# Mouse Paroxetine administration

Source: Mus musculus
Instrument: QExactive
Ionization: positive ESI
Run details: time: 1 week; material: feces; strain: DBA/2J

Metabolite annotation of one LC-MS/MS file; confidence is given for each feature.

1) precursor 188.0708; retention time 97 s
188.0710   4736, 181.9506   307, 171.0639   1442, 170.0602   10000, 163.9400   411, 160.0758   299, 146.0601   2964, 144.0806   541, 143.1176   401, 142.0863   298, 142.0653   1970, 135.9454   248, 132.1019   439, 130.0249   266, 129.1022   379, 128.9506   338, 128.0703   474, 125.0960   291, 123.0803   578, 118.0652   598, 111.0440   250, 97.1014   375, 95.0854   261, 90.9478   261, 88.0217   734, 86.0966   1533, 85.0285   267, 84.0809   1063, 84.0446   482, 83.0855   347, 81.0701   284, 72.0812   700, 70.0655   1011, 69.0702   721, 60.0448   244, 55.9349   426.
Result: The ion is C11H10NO2+. Possibly formed in the source.
Peak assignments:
  188.0710 = precursor
  170.0602 = C11H8NO+
  146.0601 = C9H8NO+
  144.0806 = C10H10N+
  142.0653 = C10H8N+
  118.0652 = C8H8N+
  84.0446 = C4H6NO+

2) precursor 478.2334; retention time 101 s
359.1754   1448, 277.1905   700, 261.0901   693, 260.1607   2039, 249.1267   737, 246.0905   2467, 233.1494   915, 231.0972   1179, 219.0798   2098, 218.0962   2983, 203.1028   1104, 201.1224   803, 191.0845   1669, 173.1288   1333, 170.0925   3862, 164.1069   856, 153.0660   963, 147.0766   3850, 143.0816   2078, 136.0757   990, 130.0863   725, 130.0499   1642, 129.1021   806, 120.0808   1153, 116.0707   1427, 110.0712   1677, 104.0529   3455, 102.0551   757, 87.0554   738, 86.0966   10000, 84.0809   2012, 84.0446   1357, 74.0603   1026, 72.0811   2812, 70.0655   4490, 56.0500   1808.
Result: Likely formula C19H35N5O7S ([M+H]+, ion C19H36N5O7S+).
Peak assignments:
  359.1754 = C15H27N4O4S+
  277.1905 = C16H25N2O2+
  260.1607 = C11H22N3O4+
  233.1494 = C10H21N2O4+
  231.0972 = C9H15N2O5+
  203.1028 = C8H15N2O4+
  191.0845 = C7H15N2O2S+
  173.1288 = C8H17N2O2+
  170.0925 = C7H12N3O2+
  164.1069 = C10H14NO+
  153.0660 = C7H9N2O2+
  147.0766 = C5H11N2O3+
  143.0816 = C6H11N2O2+
  136.0757 = C8H10NO+
  130.0863 = C6H12NO2+
  130.0499 = C5H8NO3+
  129.1021 = C6H13N2O+
  116.0707 = C5H10NO2+
  110.0712 = C5H8N3+
  104.0529 = C4H10NS+
  102.0551 = C4H8NO2+
  87.0554 = C3H7N2O+
  86.0966 = C5H12N+
  84.0809 = C5H10N+
  84.0446 = C4H6NO+
  74.0603 = C3H8NO+
  72.0811 = C4H10N+
  70.0655 = C4H8N+
  56.0500 = C3H6N+

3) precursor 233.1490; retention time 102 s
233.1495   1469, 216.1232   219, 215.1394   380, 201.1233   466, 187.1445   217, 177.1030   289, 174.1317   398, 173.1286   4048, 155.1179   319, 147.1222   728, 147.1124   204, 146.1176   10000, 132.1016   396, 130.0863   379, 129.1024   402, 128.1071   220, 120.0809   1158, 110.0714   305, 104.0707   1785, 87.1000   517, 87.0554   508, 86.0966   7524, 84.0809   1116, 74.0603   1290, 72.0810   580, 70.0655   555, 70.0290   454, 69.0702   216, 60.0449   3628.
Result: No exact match. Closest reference: Ser-Ile, CCC(C)C(NC(=O)C(N)CO)C(=O)O ([M+H]+ 219.1339), shifted by +14.0157 (+CH2). So [M+H]+ of C10H20N2O4. Most simply one more CH2 (methylated form or homolog), position undetermined. Treat the relationship as a lead only.
Peak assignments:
  233.1495 = precursor
  216.1232 = C10H18NO4+
  215.1394 = C10H19N2O3+
  201.1233 = C9H17N2O3+
  187.1445 = C9H19N2O2+
  173.1286 = C8H17N2O2+
  155.1179 = C8H15N2O+
  146.1176 = C7H16NO2+
  132.1016 = C6H14NO2+
  130.0863 = C6H12NO2+
  128.1071 = C7H14NO+
  87.0554 = C3H7N2O+
  86.0966 = C5H12N+
  84.0809 = C5H10N+
  74.0603 = C3H8NO+
  72.0810 = C4H10N+
  70.0655 = C4H8N+
  69.0702 = C5H9+
  60.0449 = C2H6NO+

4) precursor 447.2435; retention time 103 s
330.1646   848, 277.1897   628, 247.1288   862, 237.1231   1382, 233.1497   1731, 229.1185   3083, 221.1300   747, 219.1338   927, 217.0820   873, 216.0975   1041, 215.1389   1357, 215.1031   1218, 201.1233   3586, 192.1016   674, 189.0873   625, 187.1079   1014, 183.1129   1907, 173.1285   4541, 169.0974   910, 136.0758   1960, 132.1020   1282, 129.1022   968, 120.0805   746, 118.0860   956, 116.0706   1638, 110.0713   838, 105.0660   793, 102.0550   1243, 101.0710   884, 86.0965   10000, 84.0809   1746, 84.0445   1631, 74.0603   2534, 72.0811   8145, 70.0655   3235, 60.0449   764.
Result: Likely formula C19H34N4O8 ([M+H]+, ion C19H35N4O8+).
Peak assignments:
  330.1646 = C14H24N3O6+
  247.1288 = C10H19N2O5+
  237.1231 = C12H17N2O3+
  233.1497 = C10H21N2O4+
  229.1185 = C10H17N2O4+
  219.1338 = C9H19N2O4+
  217.0820 = C8H13N2O5+
  216.0975 = C8H14N3O4+
  215.1389 = C10H19N2O3+
  215.1031 = C9H15N2O4+
  201.1233 = C9H17N2O3+
  192.1016 = C11H14NO2+
  189.0873 = C7H13N2O4+
  187.1079 = C8H15N2O3+
  183.1129 = C9H15N2O2+
  173.1285 = C8H17N2O2+
  169.0974 = C8H13N2O2+
  136.0758 = C8H10NO+
  132.1020 = C6H14NO2+
  129.1022 = C6H13N2O+
  118.0860 = C5H12NO2+
  116.0706 = C5H10NO2+
  110.0713 = C5H8N3+
  105.0660 = C3H9N2O2+
  102.0550 = C4H8NO2+
  101.0710 = C4H9N2O+
  86.0965 = C5H12N+
  84.0809 = C5H10N+
  84.0445 = C4H6NO+
  74.0603 = C3H8NO+
  72.0811 = C4H10N+
  70.0655 = C4H8N+
  60.0449 = C2H6NO+

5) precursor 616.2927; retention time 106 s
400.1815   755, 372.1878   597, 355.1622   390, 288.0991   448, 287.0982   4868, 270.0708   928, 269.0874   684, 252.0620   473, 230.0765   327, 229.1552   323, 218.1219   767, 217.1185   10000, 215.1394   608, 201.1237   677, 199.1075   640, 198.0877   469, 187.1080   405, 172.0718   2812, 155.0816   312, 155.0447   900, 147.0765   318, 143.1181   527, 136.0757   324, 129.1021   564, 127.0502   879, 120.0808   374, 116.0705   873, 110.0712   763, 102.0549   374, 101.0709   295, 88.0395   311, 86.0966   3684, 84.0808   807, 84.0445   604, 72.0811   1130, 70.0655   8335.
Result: Likely formula C25H41N7O11 ([M+H]+, ion C25H42N7O11+). Class: Peptidomimetics.
Peak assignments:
  217.1185 = C9H17N2O4+
  215.1394 = C10H19N2O3+
  201.1237 = C9H17N2O3+
  199.1075 = C9H15N2O3+
  198.0877 = C8H12N3O3+
  187.1080 = C8H15N2O3+
  172.0718 = C6H10N3O3+
  155.0447 = C6H7N2O3+
  143.1181 = C7H15N2O+
  129.1021 = C6H13N2O+
  127.0502 = C5H7N2O2+
  116.0705 = C5H10NO2+
  110.0712 = C5H8N3+
  86.0966 = C5H12N+
  84.0808 = C5H10N+
  84.0445 = C4H6NO+
  72.0811 = C4H10N+
  70.0655 = C4H8N+

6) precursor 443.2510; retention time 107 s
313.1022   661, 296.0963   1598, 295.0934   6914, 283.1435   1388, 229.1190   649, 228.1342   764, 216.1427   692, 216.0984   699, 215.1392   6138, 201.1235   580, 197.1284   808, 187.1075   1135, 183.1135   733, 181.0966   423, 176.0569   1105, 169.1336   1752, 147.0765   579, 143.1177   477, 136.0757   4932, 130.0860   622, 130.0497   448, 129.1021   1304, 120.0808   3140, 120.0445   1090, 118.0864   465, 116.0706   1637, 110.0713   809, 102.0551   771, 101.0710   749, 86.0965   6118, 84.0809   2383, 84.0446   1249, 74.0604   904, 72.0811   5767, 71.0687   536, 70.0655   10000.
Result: Likely formula C20H34N4O7 ([M+H]+, ion C20H35N4O7+).
Peak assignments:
  313.1022 = C13H17N2O7+
  283.1435 = C17H19N2O2+
  229.1190 = C10H17N2O4+
  228.1342 = C10H18N3O3+
  216.0984 = C8H14N3O4+
  215.1392 = C10H19N2O3+
  201.1235 = C9H17N2O3+
  197.1284 = C10H17N2O2+
  187.1075 = C8H15N2O3+
  183.1135 = C9H15N2O2+
  181.0966 = C9H13N2O2+
  169.1336 = C9H17N2O+
  147.0765 = C5H11N2O3+
  143.1177 = C7H15N2O+
  136.0757 = C8H10NO+
  130.0860 = C6H12NO2+
  130.0497 = C5H8NO3+
  129.1021 = C6H13N2O+
  120.0445 = C7H6NO+
  118.0864 = C5H12NO2+
  116.0706 = C5H10NO2+
  110.0713 = C5H8N3+
  102.0551 = C4H8NO2+
  101.0710 = C4H9N2O+
  86.0965 = C5H12N+
  84.0809 = C5H10N+
  84.0446 = C4H6NO+
  74.0604 = C3H8NO+
  72.0811 = C4H10N+
  70.0655 = C4H8N+

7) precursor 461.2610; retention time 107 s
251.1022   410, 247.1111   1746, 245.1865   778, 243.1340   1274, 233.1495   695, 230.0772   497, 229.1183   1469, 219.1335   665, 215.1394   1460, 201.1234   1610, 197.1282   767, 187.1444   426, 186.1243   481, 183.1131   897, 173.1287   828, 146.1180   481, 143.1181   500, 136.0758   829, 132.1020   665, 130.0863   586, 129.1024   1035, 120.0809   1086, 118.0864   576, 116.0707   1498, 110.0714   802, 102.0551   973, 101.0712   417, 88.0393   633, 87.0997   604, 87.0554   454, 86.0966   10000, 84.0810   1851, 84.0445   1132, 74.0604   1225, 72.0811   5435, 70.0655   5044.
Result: Likely formula C20H36N4O8 ([M+H]+, ion C20H37N4O8+).
Peak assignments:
  251.1022 = C12H15N2O4+
  247.1111 = C18H15O+
  245.1865 = C12H25N2O3+
  243.1340 = C11H19N2O4+
  233.1495 = C10H21N2O4+
  230.0772 = C8H12N3O5+
  229.1183 = C10H17N2O4+
  219.1335 = C9H19N2O4+
  215.1394 = C10H19N2O3+
  201.1234 = C9H17N2O3+
  197.1282 = C10H17N2O2+
  187.1444 = C9H19N2O2+
  186.1243 = C8H16N3O2+
  183.1131 = C9H15N2O2+
  173.1287 = C8H17N2O2+
  146.1180 = C7H16NO2+
  143.1181 = C7H15N2O+
  136.0758 = C8H10NO+
  132.1020 = C6H14NO2+
  130.0863 = C6H12NO2+
  129.1024 = C6H13N2O+
  118.0864 = C5H12NO2+
  116.0707 = C5H10NO2+
  110.0714 = C5H8N3+
  102.0551 = C4H8NO2+
  101.0712 = C4H9N2O+
  88.0393 = C3H6NO2+
  87.0554 = C3H7N2O+
  86.0966 = C5H12N+
  84.0810 = C5H10N+
  84.0445 = C4H6NO+
  74.0604 = C3H8NO+
  72.0811 = C4H10N+
  70.0655 = C4H8N+

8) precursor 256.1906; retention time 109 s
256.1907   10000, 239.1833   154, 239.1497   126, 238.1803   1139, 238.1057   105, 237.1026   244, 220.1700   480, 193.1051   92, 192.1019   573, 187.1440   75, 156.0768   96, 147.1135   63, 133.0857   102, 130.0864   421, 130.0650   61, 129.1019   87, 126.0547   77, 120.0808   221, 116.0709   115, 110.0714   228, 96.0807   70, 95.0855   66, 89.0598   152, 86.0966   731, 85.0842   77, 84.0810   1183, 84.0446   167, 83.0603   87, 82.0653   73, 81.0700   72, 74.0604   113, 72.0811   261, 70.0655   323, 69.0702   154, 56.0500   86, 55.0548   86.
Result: The ion is C14H26NO3+.
Peak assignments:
  256.1907 = precursor
  238.1803 = C14H24NO2+
  220.1700 = C14H22NO+
  130.0864 = C6H12NO2+
  130.0650 = C9H8N+
  126.0547 = C6H8NO2+
  116.0709 = C5H10NO2+
  96.0807 = C6H10N+
  95.0855 = C7H11+
  86.0966 = C5H12N+
  84.0810 = C5H10N+
  84.0446 = C4H6NO+
  82.0653 = C5H8N+
  81.0700 = C6H9+
  74.0604 = C3H8NO+
  72.0811 = C4H10N+
  70.0655 = C4H8N+
  69.0702 = C5H9+
  56.0500 = C3H6N+
  55.0548 = C4H7+

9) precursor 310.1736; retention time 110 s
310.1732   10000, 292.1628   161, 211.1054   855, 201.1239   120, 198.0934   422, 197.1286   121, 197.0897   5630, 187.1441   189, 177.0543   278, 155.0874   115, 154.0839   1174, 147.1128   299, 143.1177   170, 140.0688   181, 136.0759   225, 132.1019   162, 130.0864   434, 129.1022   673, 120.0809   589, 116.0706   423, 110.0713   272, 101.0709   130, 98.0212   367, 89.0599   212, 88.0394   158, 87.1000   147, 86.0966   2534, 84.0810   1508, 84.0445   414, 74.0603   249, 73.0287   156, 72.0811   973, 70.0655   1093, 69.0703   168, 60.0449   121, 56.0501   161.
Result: Likely formula C13H25N3O4 ([M+Na]+, ion C13H25N3NaO4+).
Peak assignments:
  310.1732 = precursor
  211.1054 = C8H16N2NaO3+
  197.0897 = C7H14N2NaO3+
  154.0839 = C6H13NNaO2+
  147.1128 = C6H15N2O2+
  130.0864 = C6H12NO2+
  129.1022 = C6H13N2O+
  116.0706 = C5H10NO2+
  110.0713 = C5H8N3+
  98.0212 = C2H5NNaO2+
  86.0966 = C5H12N+
  84.0810 = C5H10N+
  84.0445 = C4H6NO+
  74.0603 = C3H8NO+
  72.0811 = C4H10N+
  70.0655 = C4H8N+

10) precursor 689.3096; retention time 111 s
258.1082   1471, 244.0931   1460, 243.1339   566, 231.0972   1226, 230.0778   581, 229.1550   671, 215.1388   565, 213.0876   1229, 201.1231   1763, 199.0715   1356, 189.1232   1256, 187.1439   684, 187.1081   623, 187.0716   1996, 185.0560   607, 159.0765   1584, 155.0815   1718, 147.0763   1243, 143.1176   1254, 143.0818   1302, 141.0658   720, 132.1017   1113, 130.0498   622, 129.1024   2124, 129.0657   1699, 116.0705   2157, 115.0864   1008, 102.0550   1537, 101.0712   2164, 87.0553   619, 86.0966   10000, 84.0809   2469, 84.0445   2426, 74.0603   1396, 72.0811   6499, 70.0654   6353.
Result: The ion is C27H45N8O13+.
Peak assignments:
  258.1082 = C10H16N3O5+
  243.1339 = C11H19N2O4+
  231.0972 = C9H15N2O5+
  229.1550 = C11H21N2O3+
  215.1388 = C10H19N2O3+
  201.1231 = C9H17N2O3+
  199.0715 = C8H11N2O4+
  189.1232 = C8H17N2O3+
  187.1439 = C9H19N2O2+
  187.1081 = C8H15N2O3+
  187.0716 = C7H11N2O4+
  185.0560 = C7H9N2O4+
  159.0765 = C6H11N2O3+
  155.0815 = C7H11N2O2+
  147.0763 = C5H11N2O3+
  143.1176 = C7H15N2O+
  143.0818 = C6H11N2O2+
  141.0658 = C6H9N2O2+
  132.1017 = C6H14NO2+
  130.0498 = C5H8NO3+
  129.1024 = C6H13N2O+
  129.0657 = C5H9N2O2+
  116.0705 = C5H10NO2+
  115.0864 = C5H11N2O+
  102.0550 = C4H8NO2+
  101.0712 = C4H9N2O+
  87.0553 = C3H7N2O+
  86.0966 = C5H12N+
  84.0809 = C5H10N+
  84.0445 = C4H6NO+
  74.0603 = C3H8NO+
  72.0811 = C4H10N+
  70.0654 = C4H8N+

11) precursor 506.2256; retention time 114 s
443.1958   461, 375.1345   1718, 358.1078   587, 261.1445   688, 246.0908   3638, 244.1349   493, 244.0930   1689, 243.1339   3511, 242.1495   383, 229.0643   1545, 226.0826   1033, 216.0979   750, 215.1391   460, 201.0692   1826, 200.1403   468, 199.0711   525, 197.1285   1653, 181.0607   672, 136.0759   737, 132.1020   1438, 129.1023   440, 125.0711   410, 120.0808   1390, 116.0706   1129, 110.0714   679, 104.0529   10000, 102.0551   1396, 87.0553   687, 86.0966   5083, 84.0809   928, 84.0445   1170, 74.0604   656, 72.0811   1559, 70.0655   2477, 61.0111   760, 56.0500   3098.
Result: Likely formula C20H35N5O8S ([M+H]+, ion C20H36N5O8S+).
Structure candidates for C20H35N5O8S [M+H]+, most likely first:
  CCC(C)C(NC(=O)C(CCC(=O)O)NC(=O)C(CC(N)=O)NC(=O)C(N)CCSC)C(=O)O (in silico), p=0.09
  CSCCC(N)C(=O)NC(CC(N)=O)C(=O)NC(CCC(=O)O)C(=O)NC(CC(C)C)C(=O)O (in silico), p=0.06
  something else, p=0.85
Peak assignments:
  443.1958 = C19H31N4O6S+
  375.1345 = C14H23N4O6S+
  358.1078 = C14H20N3O6S+
  261.1445 = C11H21N2O5+
  244.0930 = C9H14N3O5+
  243.1339 = C11H19N2O4+
  226.0826 = C9H12N3O4+
  216.0979 = C8H14N3O4+
  215.1391 = C10H19N2O3+
  200.1403 = C9H18N3O2+
  199.0711 = C8H11N2O4+
  197.1285 = C10H17N2O2+
  181.0607 = C8H9N2O3+
  136.0759 = C8H10NO+
  132.1020 = C6H14NO2+
  129.1023 = C6H13N2O+
  125.0711 = C6H9N2O+
  116.0706 = C5H10NO2+
  110.0714 = C5H8N3+
  104.0529 = C4H10NS+
  102.0551 = C4H8NO2+
  87.0553 = C3H7N2O+
  86.0966 = C5H12N+
  84.0809 = C5H10N+
  84.0445 = C4H6NO+
  74.0604 = C3H8NO+
  72.0811 = C4H10N+
  70.0655 = C4H8N+
  61.0111 = C2H5S+
  56.0500 = C3H6N+

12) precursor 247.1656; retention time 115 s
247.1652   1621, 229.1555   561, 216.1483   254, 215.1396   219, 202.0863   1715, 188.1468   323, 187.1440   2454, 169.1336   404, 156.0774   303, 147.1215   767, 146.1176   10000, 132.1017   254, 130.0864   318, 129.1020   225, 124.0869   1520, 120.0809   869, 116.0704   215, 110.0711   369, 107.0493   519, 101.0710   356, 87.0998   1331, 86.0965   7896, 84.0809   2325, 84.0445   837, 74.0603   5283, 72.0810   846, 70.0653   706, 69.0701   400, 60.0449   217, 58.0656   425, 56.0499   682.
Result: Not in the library, but it fragments like Thr-Ile (CCC(C)C(NC(=O)C(N)C(C)O)C(=O)O) offset by +14.0157 = +CH2. That gives C11H22N2O4 ([M+H]+). Reads as one more CH2 (methylated form or homolog). The link is tentative.
Peak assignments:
  247.1652 = precursor
  229.1555 = C11H21N2O3+
  215.1396 = C10H19N2O3+
  187.1440 = C9H19N2O2+
  169.1336 = C9H17N2O+
  146.1176 = C7H16NO2+
  132.1017 = C6H14NO2+
  130.0864 = C6H12NO2+
  129.1020 = C6H13N2O+
  116.0704 = C5H10NO2+
  101.0710 = C4H9N2O+
  86.0965 = C5H12N+
  84.0809 = C5H10N+
  84.0445 = C4H6NO+
  74.0603 = C3H8NO+
  72.0810 = C4H10N+
  70.0653 = C4H8N+
  69.0701 = C5H9+
  58.0656 = C3H8N+
  56.0499 = C3H6N+

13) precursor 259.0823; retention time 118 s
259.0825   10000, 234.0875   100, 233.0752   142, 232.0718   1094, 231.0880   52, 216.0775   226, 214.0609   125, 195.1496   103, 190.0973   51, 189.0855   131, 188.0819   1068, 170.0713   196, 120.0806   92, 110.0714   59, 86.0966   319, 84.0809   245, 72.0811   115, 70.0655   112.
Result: Likely formula C12H10N4O3 ([M+H]+, ion C12H11N4O3+).
Structure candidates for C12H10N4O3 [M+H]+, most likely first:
  11-hydroxylumichrome, Cc1cc2nc3[nH]c(=O)[nH]c(=O)c3nc2cc1CO, p=0.17
  8-methoxy-7-methyl-1H-benzo[g]pteridine-2,4-dione, COc1cc2nc3[nH]c(=O)[nH]c(=O)c3nc2cc1C, p=0.04
  8-(hydroxymethyl)-7-methyl-1H-benzo[g]pteridine-2,4-dione, Cc1cc2nc3c(=O)[nH]c(=O)nc-3[nH]c2cc1CO (in silico), p=0.03
  something else, p=0.76
Peak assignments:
  259.0825 = precursor
  232.0718 = C11H10N3O3+
  231.0880 = C11H11N4O2+
  216.0775 = C11H10N3O2+
  214.0609 = C11H8N3O2+
  188.0819 = C10H10N3O+
  170.0713 = C10H8N3+

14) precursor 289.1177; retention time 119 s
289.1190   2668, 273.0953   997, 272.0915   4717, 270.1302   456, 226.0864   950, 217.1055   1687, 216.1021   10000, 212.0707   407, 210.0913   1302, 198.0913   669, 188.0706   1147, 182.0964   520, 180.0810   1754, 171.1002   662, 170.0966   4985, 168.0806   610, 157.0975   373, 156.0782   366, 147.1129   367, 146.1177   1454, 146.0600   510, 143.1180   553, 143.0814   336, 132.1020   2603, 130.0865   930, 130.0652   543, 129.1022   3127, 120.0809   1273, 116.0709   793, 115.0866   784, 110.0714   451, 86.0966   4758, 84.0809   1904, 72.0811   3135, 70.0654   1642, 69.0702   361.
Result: Likely formula C15H16N2O4 ([M+H]+, ion C15H17N2O4+).
Structure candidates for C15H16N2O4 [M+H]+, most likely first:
  O=C(O)CCC1NC(C(=O)O)Cc2c1[nH]c1ccccc21, p=0.41
  O=C(O)CCC1(C(=O)O)NCCc2c1[nH]c1ccccc21, p=0.04
  something else, p=0.55
Peak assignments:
  289.1190 = precursor
  272.0915 = C15H14NO4+
  226.0864 = C14H12NO2+
  216.1021 = C13H14NO2+
  212.0707 = C13H10NO2+
  210.0913 = C14H12NO+
  198.0913 = C13H12NO+
  188.0706 = C11H10NO2+
  182.0964 = C13H12N+
  180.0810 = C13H10N+
  170.0966 = C12H12N+
  168.0806 = C12H10N+
  146.0600 = C9H8NO+
  130.0865 = C6H12NO2+
  130.0652 = C9H8N+
  116.0709 = C5H10NO2+
  115.0866 = C5H11N2O+
  86.0966 = C5H12N+
  84.0809 = C5H10N+
  72.0811 = C4H10N+
  70.0654 = C4H8N+

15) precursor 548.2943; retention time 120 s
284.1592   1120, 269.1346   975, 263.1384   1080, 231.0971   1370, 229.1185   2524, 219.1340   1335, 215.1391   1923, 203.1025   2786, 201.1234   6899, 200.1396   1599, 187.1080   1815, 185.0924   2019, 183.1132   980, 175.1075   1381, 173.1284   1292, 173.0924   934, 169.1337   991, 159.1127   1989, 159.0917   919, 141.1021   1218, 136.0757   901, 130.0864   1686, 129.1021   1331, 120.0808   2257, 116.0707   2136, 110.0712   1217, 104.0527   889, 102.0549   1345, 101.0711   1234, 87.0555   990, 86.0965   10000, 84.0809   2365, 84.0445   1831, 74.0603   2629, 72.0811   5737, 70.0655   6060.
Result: Likely formula C23H41N5O10 ([M+H]+, ion C23H42N5O10+).
Peak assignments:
  284.1592 = C13H22N3O4+
  269.1346 = C9H21N2O7+
  263.1384 = C14H19N2O3+
  231.0971 = C9H15N2O5+
  229.1185 = C10H17N2O4+
  219.1340 = C9H19N2O4+
  215.1391 = C10H19N2O3+
  203.1025 = C8H15N2O4+
  201.1234 = C9H17N2O3+
  200.1396 = C9H18N3O2+
  187.1080 = C8H15N2O3+
  185.0924 = C8H13N2O3+
  183.1132 = C9H15N2O2+
  175.1075 = C7H15N2O3+
  173.1284 = C8H17N2O2+
  173.0924 = C7H13N2O3+
  169.1337 = C9H17N2O+
  159.1127 = C7H15N2O2+
  159.0917 = C10H11N2+
  141.1021 = C7H13N2O+
  136.0757 = C8H10NO+
  130.0864 = C6H12NO2+
  129.1021 = C6H13N2O+
  116.0707 = C5H10NO2+
  110.0712 = C5H8N3+
  102.0549 = C4H8NO2+
  101.0711 = C4H9N2O+
  87.0555 = C3H7N2O+
  86.0965 = C5H12N+
  84.0809 = C5H10N+
  84.0445 = C4H6NO+
  74.0603 = C3H8NO+
  72.0811 = C4H10N+
  70.0655 = C4H8N+

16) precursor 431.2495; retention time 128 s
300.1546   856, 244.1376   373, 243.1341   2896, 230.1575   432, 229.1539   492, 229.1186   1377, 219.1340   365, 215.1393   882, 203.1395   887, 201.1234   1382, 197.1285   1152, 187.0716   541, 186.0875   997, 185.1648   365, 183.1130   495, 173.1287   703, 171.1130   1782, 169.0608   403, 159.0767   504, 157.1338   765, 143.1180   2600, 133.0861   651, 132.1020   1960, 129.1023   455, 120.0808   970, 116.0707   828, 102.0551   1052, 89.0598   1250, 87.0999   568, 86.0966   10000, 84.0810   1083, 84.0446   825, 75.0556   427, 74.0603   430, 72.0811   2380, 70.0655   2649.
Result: Likely formula C19H34N4O7 ([M+H]+, ion C19H35N4O7+). Class: Polypeptides.
Peak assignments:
  300.1546 = C13H22N3O5+
  243.1341 = C11H19N2O4+
  229.1539 = C11H21N2O3+
  229.1186 = C10H17N2O4+
  215.1393 = C10H19N2O3+
  203.1395 = C9H19N2O3+
  201.1234 = C9H17N2O3+
  197.1285 = C10H17N2O2+
  187.0716 = C7H11N2O4+
  186.0875 = C7H12N3O3+
  183.1130 = C9H15N2O2+
  173.1287 = C8H17N2O2+
  171.1130 = C8H15N2O2+
  169.0608 = C7H9N2O3+
  159.0767 = C6H11N2O3+
  157.1338 = C8H17N2O+
  143.1180 = C7H15N2O+
  133.0861 = C6H13O3+
  132.1020 = C6H14NO2+
  129.1023 = C6H13N2O+
  116.0707 = C5H10NO2+
  102.0551 = C4H8NO2+
  89.0598 = C4H9O2+
  86.0966 = C5H12N+
  84.0810 = C5H10N+
  84.0446 = C4H6NO+
  75.0556 = C2H7N2O+
  74.0603 = C3H8NO+
  72.0811 = C4H10N+
  70.0655 = C4H8N+

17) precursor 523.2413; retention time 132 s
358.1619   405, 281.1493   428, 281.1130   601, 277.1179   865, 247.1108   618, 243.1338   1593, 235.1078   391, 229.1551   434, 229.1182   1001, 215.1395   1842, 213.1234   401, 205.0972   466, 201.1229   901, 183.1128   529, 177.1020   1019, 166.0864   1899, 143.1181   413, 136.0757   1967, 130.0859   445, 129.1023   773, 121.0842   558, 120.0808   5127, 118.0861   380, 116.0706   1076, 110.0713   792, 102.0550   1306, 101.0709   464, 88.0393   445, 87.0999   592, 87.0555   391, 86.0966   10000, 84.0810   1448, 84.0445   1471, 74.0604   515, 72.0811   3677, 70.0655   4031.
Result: Likely formula C24H34N4O9 ([M+H]+, ion C24H35N4O9+).
Peak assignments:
  358.1619 = C15H24N3O7+
  281.1493 = C14H21N2O4+
  281.1130 = C13H17N2O5+
  277.1179 = C14H17N2O4+
  243.1338 = C11H19N2O4+
  229.1551 = C11H21N2O3+
  229.1182 = C10H17N2O4+
  215.1395 = C10H19N2O3+
  213.1234 = C10H17N2O3+
  205.0972 = C11H13N2O2+
  201.1229 = C9H17N2O3+
  183.1128 = C9H15N2O2+
  177.1020 = C10H13N2O+
  166.0864 = C9H12NO2+
  143.1181 = C7H15N2O+
  136.0757 = C8H10NO+
  130.0859 = C6H12NO2+
  129.1023 = C6H13N2O+
  116.0706 = C5H10NO2+
  110.0713 = C5H8N3+
  102.0550 = C4H8NO2+
  101.0709 = C4H9N2O+
  88.0393 = C3H6NO2+
  86.0966 = C5H12N+
  84.0810 = C5H10N+
  84.0445 = C4H6NO+
  74.0604 = C3H8NO+
  72.0811 = C4H10N+
  70.0655 = C4H8N+

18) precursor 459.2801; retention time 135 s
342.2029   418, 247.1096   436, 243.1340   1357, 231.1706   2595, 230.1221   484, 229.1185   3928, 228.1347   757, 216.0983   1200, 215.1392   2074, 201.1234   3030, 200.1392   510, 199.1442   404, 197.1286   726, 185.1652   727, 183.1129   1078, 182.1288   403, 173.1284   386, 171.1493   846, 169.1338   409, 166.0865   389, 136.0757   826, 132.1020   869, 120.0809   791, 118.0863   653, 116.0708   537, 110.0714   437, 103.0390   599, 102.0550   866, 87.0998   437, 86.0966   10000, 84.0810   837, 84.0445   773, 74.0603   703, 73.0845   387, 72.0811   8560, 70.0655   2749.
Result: Likely formula C21H38N4O7 ([M+H]+, ion C21H39N4O7+).
Structure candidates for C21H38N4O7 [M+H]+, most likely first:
  CC(C)CC(NC(=O)C(NC(=O)C(N)CCC(=O)O)C(C)C)C(=O)NC(C(=O)O)C(C)C (in silico), p=0.16
  something else, p=0.84
Peak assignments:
  342.2029 = C16H28N3O5+
  243.1340 = C11H19N2O4+
  231.1706 = C11H23N2O3+
  229.1185 = C10H17N2O4+
  228.1347 = C10H18N3O3+
  216.0983 = C8H14N3O4+
  215.1392 = C10H19N2O3+
  201.1234 = C9H17N2O3+
  200.1392 = C9H18N3O2+
  199.1442 = C10H19N2O2+
  197.1286 = C10H17N2O2+
  185.1652 = C10H21N2O+
  183.1129 = C9H15N2O2+
  182.1288 = C9H16N3O+
  171.1493 = C9H19N2O+
  169.1338 = C9H17N2O+
  136.0757 = C8H10NO+
  132.1020 = C6H14NO2+
  118.0863 = C5H12NO2+
  116.0708 = C5H10NO2+
  110.0714 = C5H8N3+
  103.0390 = C4H7O3+
  102.0550 = C4H8NO2+
  86.0966 = C5H12N+
  84.0810 = C5H10N+
  84.0445 = C4H6NO+
  74.0603 = C3H8NO+
  72.0811 = C4H10N+
  70.0655 = C4H8N+
